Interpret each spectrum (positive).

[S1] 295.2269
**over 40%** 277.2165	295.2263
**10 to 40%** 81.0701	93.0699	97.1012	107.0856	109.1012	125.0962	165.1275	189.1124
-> Composition C18H31O3+; not identified further. Elutes at 500 s.
Assigned peaks: 295.2263 precursor | 277.2165 C18H29O2+ loss of H2O | 165.1275 C11H17O+ | 125.0962 C8H13O+ | 109.1012 C8H13+ | 107.0856 C8H11+ | 97.1012 C7H13+ | 93.0699 C7H9+ | 81.0701 C6H9+

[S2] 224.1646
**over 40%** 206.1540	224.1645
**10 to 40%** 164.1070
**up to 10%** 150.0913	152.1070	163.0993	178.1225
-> C13H22NO2+; most likely C13H21NO2 as [M+H]+. No structure assigned. Elutes at 501 s.
Assigned peaks: 224.1645 precursor | 206.1540 C13H20NO+ loss of H2O | 178.1225 C11H16NO+ loss of C2H6O | 164.1070 C10H14NO+ loss of C3H8O | 152.1070 C9H14NO+ loss of C4H8O

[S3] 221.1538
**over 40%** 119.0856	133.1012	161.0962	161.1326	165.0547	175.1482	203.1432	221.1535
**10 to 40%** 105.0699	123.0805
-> Composition C14H21O2+; not identified further. Elutes at 503 s.
Assigned peaks: 221.1535 precursor | 203.1432 C14H19O+ loss of H2O | 175.1482 C13H19+ loss of CH2O2 | 161.1326 C12H17+ loss of C2H4O2 | 161.0962 C11H13O+ loss of C3H8O | 133.1012 C10H13+ loss of C4H8O2 | 123.0805 C8H11O+ loss of C6H10O | 119.0856 C9H11+ | 105.0699 C8H9+

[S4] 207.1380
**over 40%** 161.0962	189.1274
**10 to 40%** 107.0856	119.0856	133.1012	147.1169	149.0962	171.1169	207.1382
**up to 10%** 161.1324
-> C13H19O2+; most likely C13H18O2 as [M+H]+. No structure assigned. Elutes at 513 s.
Assigned peaks: 207.1382 precursor | 189.1274 C13H17O+ loss of H2O | 171.1169 C13H15+ loss of 2 H2O | 161.1324 C12H17+ loss of CH2O2 | 161.0962 C11H13O+ loss of C2H6O | 149.0962 C10H13O+ loss of C3H6O | 147.1169 C11H15+ loss of C2H4O2 | 133.1012 C10H13+ loss of C3H6O2 | 119.0856 C9H11+ loss of C4H8O2 | 107.0856 C8H11+

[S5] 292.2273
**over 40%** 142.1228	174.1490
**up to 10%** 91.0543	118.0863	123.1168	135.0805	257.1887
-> Composition C18H30NO2+; not identified further. Elutes at 521 s.
Assigned peaks: 174.1490 C9H20NO2+ | 142.1228 C8H16NO+ | 123.1168 C9H15+ | 118.0863 C5H12NO2+

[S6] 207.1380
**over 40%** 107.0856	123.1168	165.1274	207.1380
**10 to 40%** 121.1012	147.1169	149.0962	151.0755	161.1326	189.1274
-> Composition C13H19O2+; not identified further. Elutes at 521 s.
Assigned peaks: 207.1380 precursor | 189.1274 C13H17O+ loss of H2O | 165.1274 C11H17O+ loss of C2H2O | 161.1326 C12H17+ loss of CH2O2 | 151.0755 C9H11O2+ loss of C4H8 | 149.0962 C10H13O+ loss of C3H6O | 147.1169 C11H15+ loss of C2H4O2 | 123.1168 C9H15+ loss of C4H4O2 | 121.1012 C9H13+ loss of C4H6O2 | 107.0856 C8H11+
Structure candidates for C13H18O2 [M+H]+, most likely first: 4-Oxo-b-ionone, CC(=O)C=CC1=C(C)C(=O)CCC1(C)C 11% | 3,5,5-trimethyl-4-[(E)-3-oxobut-1-enyl]cyclohex-2-en-1-one, CC(=O)C=CC1C(C)=CC(=O)CC1(C)C 6% | other 83%

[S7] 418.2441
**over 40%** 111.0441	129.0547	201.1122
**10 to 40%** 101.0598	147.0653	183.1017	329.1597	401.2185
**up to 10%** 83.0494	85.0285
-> Composition C20H36NO8+; not identified further. Elutes at 522 s.
Assigned peaks: 329.1597 C16H25O7+ loss of C4H11NO | 201.1122 C10H17O4+ | 183.1017 C10H15O3+ | 147.0653 C6H11O4+ | 129.0547 C6H9O3+ | 111.0441 C6H7O2+ | 101.0598 C5H9O2+ | 85.0285 C4H5O2+ | 83.0494 C5H7O+

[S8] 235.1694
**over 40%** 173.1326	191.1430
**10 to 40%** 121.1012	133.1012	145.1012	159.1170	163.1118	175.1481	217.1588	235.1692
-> Composition C15H23O2+; not identified further. Elutes at 524 s.
Assigned peaks: 235.1692 precursor | 217.1588 C15H21O+ loss of H2O | 191.1430 C13H19O+ loss of C2H4O | 175.1481 C13H19+ loss of C2H4O2 | 173.1326 C13H17+ loss of C2H6O2 | 163.1118 C11H15O+ loss of C4H8O | 159.1170 C12H15+ loss of C3H8O2 | 145.1012 C11H13+ loss of C4H10O2 | 133.1012 C10H13+ | 121.1012 C9H13+

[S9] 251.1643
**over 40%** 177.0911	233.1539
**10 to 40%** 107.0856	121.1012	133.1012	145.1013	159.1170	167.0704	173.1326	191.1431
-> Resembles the [M+H-H2O]+ spectrum of Walleminone (C=C1CC(O)C(O)C(C)C(=O)CC2C1CC2(C)C, m/z 235.1693); the precursor differs by +O. Ion formula C15H23O3+. The formula is firmer than the structure. Elutes at 524 s.
Assigned peaks: 233.1539 C15H21O2+ loss of H2O | 191.1431 C13H19O+ loss of C2H4O2 | 177.0911 C11H13O2+ loss of C4H10O | 173.1326 C13H17+ loss of C2H6O3 | 159.1170 C12H15+ loss of C3H8O3 | 145.1013 C11H13+ | 133.1012 C10H13+ | 121.1012 C9H13+ | 107.0856 C8H11+

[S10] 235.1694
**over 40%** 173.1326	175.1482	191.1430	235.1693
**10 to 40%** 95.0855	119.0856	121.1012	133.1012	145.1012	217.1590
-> Composition C15H23O2+; not identified further. Elutes at 529 s.
Assigned peaks: 235.1693 precursor | 217.1590 C15H21O+ loss of H2O | 191.1430 C13H19O+ loss of C2H4O | 175.1482 C13H19+ loss of C2H4O2 | 173.1326 C13H17+ loss of C2H6O2 | 145.1012 C11H13+ loss of C4H10O2 | 133.1012 C10H13+ | 121.1012 C9H13+ | 119.0856 C9H11+ | 95.0855 C7H11+

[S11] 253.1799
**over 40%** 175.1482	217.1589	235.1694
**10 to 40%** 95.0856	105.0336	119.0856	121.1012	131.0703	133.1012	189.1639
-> Composition C15H25O3+; not identified further. Elutes at 531 s.
Assigned peaks: 235.1694 C15H23O2+ loss of H2O | 217.1589 C15H21O+ loss of 2 H2O | 189.1639 C14H21+ loss of CH2O2 + H2O | 175.1482 C13H19+ loss of C2H6O3 | 133.1012 C10H13+ | 131.0703 C6H11O3+ | 121.1012 C9H13+ | 119.0856 C9H11+ | 105.0336 C7H5O+ | 95.0856 C7H11+

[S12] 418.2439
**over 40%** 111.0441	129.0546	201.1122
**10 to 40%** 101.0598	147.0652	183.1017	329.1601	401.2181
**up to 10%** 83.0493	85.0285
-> Composition C20H36NO8+; not identified further. Elutes at 532 s.
Assigned peaks: 401.2181 C20H33O8+ loss of NH3 | 329.1601 C16H25O7+ loss of C4H11NO | 201.1122 C10H17O4+ | 183.1017 C10H15O3+ | 147.0652 C6H11O4+ | 129.0546 C6H9O3+ | 111.0441 C6H7O2+ | 101.0598 C5H9O2+ | 85.0285 C4H5O2+ | 83.0493 C5H7O+

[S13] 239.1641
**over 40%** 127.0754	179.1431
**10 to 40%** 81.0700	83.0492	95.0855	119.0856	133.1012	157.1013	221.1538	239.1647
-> Composition C14H23O3+; not identified further. Elutes at 535 s.
Assigned peaks: 239.1647 precursor | 221.1538 C14H21O2+ loss of H2O | 179.1431 C12H19O+ loss of C2H4O2 | 157.1013 C12H13+ loss of C2H10O3 | 133.1012 C10H13+ | 127.0754 C7H11O2+ | 119.0856 C9H11+ | 95.0855 C7H11+ | 83.0492 C5H7O+ | 81.0700 C6H9+

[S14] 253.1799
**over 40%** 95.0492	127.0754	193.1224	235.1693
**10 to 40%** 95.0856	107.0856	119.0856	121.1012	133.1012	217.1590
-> C15H25O3+; most likely C15H24O3 as [M+H]+. No structure assigned. Elutes at 539 s.
Assigned peaks: 235.1693 C15H23O2+ loss of H2O | 217.1590 C15H21O+ loss of 2 H2O | 193.1224 C12H17O2+ loss of C3H8O | 133.1012 C10H13+ | 127.0754 C7H11O2+ | 121.1012 C9H13+ | 119.0856 C9H11+ | 107.0856 C8H11+ | 95.0856 C7H11+ | 95.0492 C6H7O+

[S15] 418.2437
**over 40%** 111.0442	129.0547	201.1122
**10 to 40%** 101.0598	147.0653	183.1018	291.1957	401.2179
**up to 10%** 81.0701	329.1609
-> Composition C20H36NO8+; not identified further. Elutes at 543 s.
Assigned peaks: 401.2179 C20H33O8+ loss of NH3 | 291.1957 C18H27O3+ | 201.1122 C10H17O4+ | 183.1018 C10H15O3+ | 147.0653 C6H11O4+ | 129.0547 C6H9O3+ | 111.0442 C6H7O2+ | 101.0598 C5H9O2+ | 81.0701 C6H9+

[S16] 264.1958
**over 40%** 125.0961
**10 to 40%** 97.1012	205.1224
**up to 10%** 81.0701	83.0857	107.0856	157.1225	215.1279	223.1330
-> Composition C16H26NO2+; not identified further. Elutes at 545 s.
Assigned peaks: 205.1224 C13H17O2+ loss of C3H9N | 125.0961 C8H13O+ | 107.0856 C8H11+ | 97.1012 C7H13+ | 83.0857 C6H11+

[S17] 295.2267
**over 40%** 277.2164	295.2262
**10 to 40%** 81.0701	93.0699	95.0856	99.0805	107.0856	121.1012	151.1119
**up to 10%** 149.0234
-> Composition C18H31O3+; not identified further. Likely class: Fatty Acyls. Elutes at 548 s.
Assigned peaks: 295.2262 precursor | 277.2164 C18H29O2+ loss of H2O | 151.1119 C10H15O+ | 121.1012 C9H13+ | 107.0856 C8H11+ | 99.0805 C6H11O+ | 95.0856 C7H11+ | 93.0699 C7H9+ | 81.0701 C6H9+

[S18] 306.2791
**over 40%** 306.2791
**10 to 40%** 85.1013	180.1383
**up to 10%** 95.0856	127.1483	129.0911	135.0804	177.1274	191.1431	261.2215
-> C20H36NO+; most likely C20H35NO as [M+H]+. No structure assigned. Likely class: Benzene and substituted derivatives. Elutes at 551 s.
Assigned peaks: 306.2791 precursor | 261.2215 C18H29O+ loss of C2H7N | 191.1431 C13H19O+ | 180.1383 C11H18NO+ | 177.1274 C12H17O+ | 135.0804 C9H11O+ | 127.1483 C9H19+ | 85.1013 C6H13+

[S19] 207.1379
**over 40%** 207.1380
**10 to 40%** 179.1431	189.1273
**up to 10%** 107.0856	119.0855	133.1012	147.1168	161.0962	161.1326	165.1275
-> Composition C13H19O2+; not identified further. Elutes at 553 s.
Assigned peaks: 207.1380 precursor | 189.1273 C13H17O+ loss of H2O | 179.1431 C12H19O+ loss of CO | 165.1275 C11H17O+ loss of C2H2O | 161.1326 C12H17+ loss of CH2O2 | 161.0962 C11H13O+ loss of C2H6O | 147.1168 C11H15+ loss of C2H4O2 | 133.1012 C10H13+ loss of C3H6O2 | 119.0855 C9H11+ loss of C4H8O2 | 107.0856 C8H11+
Structure candidates for C13H18O2 [M+H]+, most likely first: 3,5,5-trimethyl-4-[(E)-3-oxobut-1-enyl]cyclohex-3-en-1-one, CC(=O)C=CC1=C(C)CC(=O)CC1(C)C 6% | 4-Oxo-b-ionone, CC(=O)C=CC1=C(C)C(=O)CCC1(C)C 4% | other 90%

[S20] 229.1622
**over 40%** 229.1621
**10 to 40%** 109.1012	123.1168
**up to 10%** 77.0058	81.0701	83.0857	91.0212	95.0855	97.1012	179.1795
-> C13H25OS+; most likely C13H24OS as [M+H]+. No structure assigned. Elutes at 556 s.
Assigned peaks: 229.1621 precursor | 179.1795 C13H23+ loss of H2OS | 123.1168 C9H15+ | 109.1012 C8H13+ | 97.1012 C7H13+ | 95.0855 C7H11+ | 91.0212 C3H7OS+ | 83.0857 C6H11+ | 81.0701 C6H9+ | 77.0058 C2H5OS+

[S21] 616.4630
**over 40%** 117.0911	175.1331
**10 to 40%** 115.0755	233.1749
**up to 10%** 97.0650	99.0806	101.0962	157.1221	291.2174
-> [M+NH4]+ of C30H62O11: PPG (10), CC(O)COC(C)COC(C)COC(C)COC(C)COC(C)COC(C)COC(C)COC(C)COC(C)CO, or an isomer much like it. Likely class: Organooxygen compounds. Elutes at 558 s.
Assigned peaks: 233.1749 C12H25O4+ | 175.1331 C9H19O3+ | 117.0911 C6H13O2+ | 115.0755 C6H11O2+ | 101.0962 C6H13O+ | 99.0806 C6H11O+ | 97.0650 C6H9O+
Structure candidates for C30H62O11 [M+NH4]+, most likely first: PPG (10), CC(O)COC(C)COC(C)COC(C)COC(C)COC(C)COC(C)COC(C)COC(C)COC(C)CO 48% | CC(O)COC(C)COC(C)COC(C)COC(C)COCC(C)OCC(C)OCC(C)OCC(C)OCC(C)O 10% | other 42%

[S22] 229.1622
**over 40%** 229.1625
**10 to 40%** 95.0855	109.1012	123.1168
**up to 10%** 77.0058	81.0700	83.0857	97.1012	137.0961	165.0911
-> C13H25OS+; most likely C13H24OS as [M+H]+. No structure assigned. Elutes at 562 s.
Assigned peaks: 229.1625 precursor | 137.0961 C9H13O+ loss of C4H12S | 123.1168 C9H15+ | 109.1012 C8H13+ | 97.1012 C7H13+ | 95.0855 C7H11+ | 83.0857 C6H11+ | 81.0700 C6H9+ | 77.0058 C2H5OS+

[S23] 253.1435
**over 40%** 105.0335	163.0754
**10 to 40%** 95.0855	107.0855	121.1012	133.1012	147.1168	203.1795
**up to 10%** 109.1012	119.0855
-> C14H21O4+; most likely C14H20O4 as [M+H]+. No structure assigned. Likely class: Benzene and substituted derivatives. Elutes at 571 s.
Assigned peaks: 163.0754 C10H11O2+ loss of C4H10O2 | 147.1168 C11H15+ | 133.1012 C10H13+ | 121.1012 C9H13+ | 119.0855 C9H11+ | 109.1012 C8H13+ | 107.0855 C8H11+ | 105.0335 C7H5O+ | 95.0855 C7H11+
Structure candidates for C14H20O4 [M+H]+, most likely first: 1-(1-methoxypropan-2-yloxy)propan-2-yl benzoate, COCC(C)OCC(C)OC(=O)c1ccccc1 9% | 3-(3-methoxypropoxy)propyl benzoate, COCCCOCCCOC(=O)c1ccccc1 7% | 2-(2-methoxypropoxy)propyl benzoate, COC(C)COC(C)COC(=O)c1ccccc1 5% | other 79%

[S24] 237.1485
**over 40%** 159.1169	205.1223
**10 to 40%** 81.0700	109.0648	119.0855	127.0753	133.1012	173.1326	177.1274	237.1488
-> C14H21O3+; most likely C14H20O3 as [M+H]+. No structure assigned. Elutes at 573 s.
Assigned peaks: 237.1488 precursor | 205.1223 C13H17O2+ loss of CH4O | 177.1274 C12H17O+ loss of C2H4O2 | 173.1326 C13H17+ loss of CH2O2 + H2O | 159.1169 C12H15+ loss of C2H6O3 | 133.1012 C10H13+ | 127.0753 C7H11O2+ | 119.0855 C9H11+ | 109.0648 C7H9O+ | 81.0700 C6H9+
Structure candidates for C14H20O3 [M+H]+, most likely first: COC(=O)C1=CC2(C)C(C)CCCC2CC1=O 7% | COC(=O)C1C(=O)CCC2(C)C(C)=CCCC12 3% | other 90%

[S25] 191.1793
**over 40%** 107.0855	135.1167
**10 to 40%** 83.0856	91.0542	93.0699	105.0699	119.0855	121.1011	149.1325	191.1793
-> Composition C14H23+; not identified further. May be an in-source fragment. Elutes at 583 s.
Assigned peaks: 191.1793 precursor | 149.1325 C11H17+ loss of C3H6 | 135.1167 C10H15+ loss of C4H8 | 121.1011 C9H13+ loss of C5H10 | 119.0855 C9H11+ loss of C5H12 | 107.0855 C8H11+ loss of C6H12 | 105.0699 C8H9+ loss of C6H14 | 93.0699 C7H9+ loss of C7H14 | 91.0542 C7H7+ | 83.0856 C6H11+

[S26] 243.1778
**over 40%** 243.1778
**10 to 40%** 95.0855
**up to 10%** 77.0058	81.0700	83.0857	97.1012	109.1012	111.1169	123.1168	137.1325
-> Composition C14H27OS+; not identified further. Elutes at 590 s.
Assigned peaks: 243.1778 precursor | 137.1325 C10H17+ | 123.1168 C9H15+ | 111.1169 C8H15+ | 109.1012 C8H13+ | 97.1012 C7H13+ | 95.0855 C7H11+ | 83.0857 C6H11+ | 81.0700 C6H9+ | 77.0058 C2H5OS+

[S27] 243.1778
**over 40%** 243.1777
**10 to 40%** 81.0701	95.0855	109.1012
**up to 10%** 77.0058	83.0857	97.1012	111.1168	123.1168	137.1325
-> Composition C14H27OS+; not identified further. Elutes at 596 s.
Assigned peaks: 243.1777 precursor | 137.1325 C10H17+ | 123.1168 C9H15+ | 111.1168 C8H15+ | 109.1012 C8H13+ | 97.1012 C7H13+ | 95.0855 C7H11+ | 83.0857 C6H11+ | 81.0701 C6H9+ | 77.0058 C2H5OS+

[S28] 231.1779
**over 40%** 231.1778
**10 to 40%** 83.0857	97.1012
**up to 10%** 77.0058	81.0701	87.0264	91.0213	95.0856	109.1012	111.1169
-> C13H27OS+; most likely C13H26OS as [M+H]+. No structure assigned. Elutes at 601 s.
Assigned peaks: 231.1778 precursor | 111.1169 C8H15+ | 109.1012 C8H13+ | 97.1012 C7H13+ | 95.0856 C7H11+ | 91.0213 C3H7OS+ | 87.0264 C4H7S+ | 83.0857 C6H11+ | 81.0701 C6H9+ | 77.0058 C2H5OS+

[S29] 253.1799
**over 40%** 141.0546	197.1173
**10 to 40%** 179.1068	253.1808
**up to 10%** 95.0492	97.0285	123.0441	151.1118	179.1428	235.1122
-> C15H25O3+; most likely C15H24O3 as [M+H]+. No structure assigned. Elutes at 602 s.
Assigned peaks: 253.1808 precursor | 197.1173 C11H17O3+ loss of C4H8 | 179.1428 C12H19O+ loss of C3H6O2 | 179.1068 C11H15O2+ loss of C4H10O | 141.0546 C7H9O3+ | 123.0441 C7H7O2+ | 97.0285 C5H5O2+ | 95.0492 C6H7O+

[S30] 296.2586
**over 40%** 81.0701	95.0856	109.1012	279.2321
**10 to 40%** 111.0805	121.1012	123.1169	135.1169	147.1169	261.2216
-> Composition C18H34NO2+; not identified further. Elutes at 613 s.
Assigned peaks: 279.2321 C18H31O2+ loss of NH3 | 261.2216 C18H29O+ loss of H2O + NH3 | 147.1169 C11H15+ | 135.1169 C10H15+ | 123.1169 C9H15+ | 121.1012 C9H13+ | 111.0805 C7H11O+ | 109.1012 C8H13+ | 95.0856 C7H11+ | 81.0701 C6H9+

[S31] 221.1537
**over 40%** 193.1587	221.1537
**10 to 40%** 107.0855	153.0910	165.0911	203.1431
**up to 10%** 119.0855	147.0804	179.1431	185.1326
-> Composition C14H21O2+; not identified further. Elutes at 634 s.
Assigned peaks: 221.1537 precursor | 203.1431 C14H19O+ loss of H2O | 193.1587 C13H21O+ loss of CO | 185.1326 C14H17+ loss of 2 H2O | 179.1431 C12H19O+ loss of C2H2O | 165.0911 C10H13O2+ loss of C4H8 | 153.0910 C9H13O2+ loss of C5H8 | 147.0804 C10H11O+ loss of C4H10O | 119.0855 C9H11+ | 107.0855 C8H11+

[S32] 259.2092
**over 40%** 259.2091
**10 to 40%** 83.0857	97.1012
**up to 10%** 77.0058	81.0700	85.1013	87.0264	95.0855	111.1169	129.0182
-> C15H31OS+; most likely C15H30OS as [M+H]+. No structure assigned. Elutes at 636 s.
Assigned peaks: 259.2091 precursor | 111.1169 C8H15+ | 97.1012 C7H13+ | 95.0855 C7H11+ | 87.0264 C4H7S+ | 85.1013 C6H13+ | 83.0857 C6H11+ | 81.0700 C6H9+ | 77.0058 C2H5OS+

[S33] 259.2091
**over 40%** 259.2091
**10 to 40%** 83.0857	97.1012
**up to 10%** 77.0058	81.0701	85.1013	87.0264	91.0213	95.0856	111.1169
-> C15H31OS+; most likely C15H30OS as [M+H]+. No structure assigned. Elutes at 642 s.
Assigned peaks: 259.2091 precursor | 111.1169 C8H15+ | 97.1012 C7H13+ | 95.0856 C7H11+ | 91.0213 C3H7OS+ | 87.0264 C4H7S+ | 85.1013 C6H13+ | 83.0857 C6H11+ | 81.0701 C6H9+ | 77.0058 C2H5OS+

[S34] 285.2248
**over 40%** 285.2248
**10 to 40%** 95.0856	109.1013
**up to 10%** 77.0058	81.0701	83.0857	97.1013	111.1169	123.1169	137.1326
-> C17H33OS+; most likely C17H32OS as [M+H]+. No structure assigned. Elutes at 651 s.
Assigned peaks: 285.2248 precursor | 137.1326 C10H17+ | 123.1169 C9H15+ | 111.1169 C8H15+ | 109.1013 C8H13+ | 97.1013 C7H13+ | 95.0856 C7H11+ | 83.0857 C6H11+ | 81.0701 C6H9+ | 77.0058 C2H5OS+

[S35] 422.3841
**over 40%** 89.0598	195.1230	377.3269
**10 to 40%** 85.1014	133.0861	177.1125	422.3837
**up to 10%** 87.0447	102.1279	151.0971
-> C23H52NO5+; most likely C23H48O5 as [M+NH4]+. No structure assigned. Likely class: Organooxygen compounds. Elutes at 656 s.
Assigned peaks: 422.3837 precursor | 377.3269 C21H45O5+ loss of C2H7N | 195.1230 C8H19O5+ | 151.0971 C6H15O4+ | 87.0447 C4H7O2+ | 85.1014 C6H13+
Structure candidates for C23H48O5 [M+NH4]+, most likely first: 2-[2-[2-(2-pentadecoxyethoxy)ethoxy]ethoxy]ethanol, CCCCCCCCCCCCCCCOCCOCCOCCOCCO 45% | CCCCCCCCCCCC(C)CCOCCOCCOCCOCCO (in silico) 3% | other 52%

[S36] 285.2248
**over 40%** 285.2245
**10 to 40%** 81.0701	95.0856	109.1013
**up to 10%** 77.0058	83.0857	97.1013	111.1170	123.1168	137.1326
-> C17H33OS+; most likely C17H32OS as [M+H]+. No structure assigned. Elutes at 657 s.
Assigned peaks: 285.2245 precursor | 137.1326 C10H17+ | 123.1168 C9H15+ | 111.1170 C8H15+ | 109.1013 C8H13+ | 97.1013 C7H13+ | 95.0856 C7H11+ | 83.0857 C6H11+ | 81.0701 C6H9+ | 77.0058 C2H5OS+

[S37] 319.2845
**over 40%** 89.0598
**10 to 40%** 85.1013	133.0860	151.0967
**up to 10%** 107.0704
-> Level 3: C18H38O4 | [M+H]+ | Triethylene Glycol Monododecyl Ether or isomer | CCCCCCCCCCCCOCCOCCOCCO Chain, branch and double-bond positions are not determined. Elutes at 660 s.
Assigned peaks: 151.0967 C6H15O4+ | 107.0704 C4H11O3+ | 85.1013 C6H13+

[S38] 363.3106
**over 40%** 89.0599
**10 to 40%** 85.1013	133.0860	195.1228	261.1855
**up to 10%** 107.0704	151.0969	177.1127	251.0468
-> Composition C20H43O5+; not identified further. Likely class: Organooxygen compounds. Elutes at 660 s.
Assigned peaks: 195.1228 C8H19O5+ | 151.0969 C6H15O4+ | 107.0704 C4H11O3+ | 85.1013 C6H13+

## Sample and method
Source given for the study: environmental samples
Mass spectrometer: Q Exactive
Study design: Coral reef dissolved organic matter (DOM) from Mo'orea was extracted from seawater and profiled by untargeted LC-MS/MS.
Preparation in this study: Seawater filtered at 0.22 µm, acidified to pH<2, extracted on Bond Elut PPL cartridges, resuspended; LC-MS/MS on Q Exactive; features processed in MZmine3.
Method: Q Exactive LC-MS/MS, PPL extract
Setting: coral reef, Mo'orea
Material: seawater DOM (PPL extract)
Project: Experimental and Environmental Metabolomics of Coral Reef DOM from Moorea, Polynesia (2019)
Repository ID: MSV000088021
